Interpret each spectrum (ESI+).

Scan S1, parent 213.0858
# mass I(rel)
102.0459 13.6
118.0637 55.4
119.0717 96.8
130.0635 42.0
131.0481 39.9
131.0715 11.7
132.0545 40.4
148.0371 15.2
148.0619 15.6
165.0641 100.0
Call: [M+H]+ of C9H12N2O4; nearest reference NC(CO)C(O)c1ccc([N+](=O)[O-])cc1, or a close isomer. Observed at 0.4 min.
Peak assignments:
- 118.0637: C8H8N+
- 119.0717: C8H9N+•
- 148.0371: C8H6NO2+
- 148.0619: C8H8N2O+•
- 165.0641: C8H9N2O2+

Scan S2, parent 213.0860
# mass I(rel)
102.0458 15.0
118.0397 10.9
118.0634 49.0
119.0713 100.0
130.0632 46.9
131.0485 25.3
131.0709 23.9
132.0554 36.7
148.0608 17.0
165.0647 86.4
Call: [M+H]+ of C9H12N2O4; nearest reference NC(CO)C(O)c1ccc([N+](=O)[O-])cc1, or a close isomer. Observed at 0.5 min.
Peak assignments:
- 118.0397: C8H6O+•
- 118.0634: C8H8N+
- 119.0713: C8H9N+•
- 148.0608: C8H8N2O+•
- 165.0647: C8H9N2O2+

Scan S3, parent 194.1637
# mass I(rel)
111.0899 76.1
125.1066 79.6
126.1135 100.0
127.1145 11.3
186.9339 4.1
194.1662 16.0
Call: Ion formula C11H20N3+; adduct and structure open. Observed at 1.1 min.
Peak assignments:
- 111.0899: C6H11N2+
- 125.1066: C7H13N2+

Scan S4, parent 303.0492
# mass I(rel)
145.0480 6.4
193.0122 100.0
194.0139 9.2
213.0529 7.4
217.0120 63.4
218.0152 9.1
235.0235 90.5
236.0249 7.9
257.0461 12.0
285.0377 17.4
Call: Ion formula C15H11O7+; adduct and structure open. Observed at 2.6 min.
Peak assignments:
- 193.0122: C9H5O5+
- 213.0529: C13H9O3+
- 285.0377: C15H9O6+

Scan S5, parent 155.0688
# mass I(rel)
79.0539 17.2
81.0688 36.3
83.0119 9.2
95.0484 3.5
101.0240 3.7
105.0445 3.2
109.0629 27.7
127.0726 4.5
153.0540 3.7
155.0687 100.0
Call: C8H11O3+; most likely C8H10O3 as [M+H]+. No structure assigned. Observed at 2.6 min.
Ranked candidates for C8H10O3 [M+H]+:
- 4-hydroxy-3,5,6-trimethyl-2H-pyran-2-one, Cc1oc(=O)c(C)c(O)c1C 0.30
- 3-hydroxy-2,5,6-trimethylpyran-4-one, Cc1oc(C)c(O)c(=O)c1C 0.06
- Marilactone, CCc1cc(O)c(C)c(=O)o1 0.04
- something else 0.60
Peak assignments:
- 79.0539: C6H7+
- 81.0688: C6H9+
- 83.0119: C4H3O2+
- 95.0484: C6H7O+
- 109.0629: C7H9O+
- 155.0687: precursor

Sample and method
Source: Tausonia pullulans
MS platform: impact HD
Preparation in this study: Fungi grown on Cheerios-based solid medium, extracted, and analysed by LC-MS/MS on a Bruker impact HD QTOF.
Medium: Cheerios-based medium
Material: fungal culture extract
Project: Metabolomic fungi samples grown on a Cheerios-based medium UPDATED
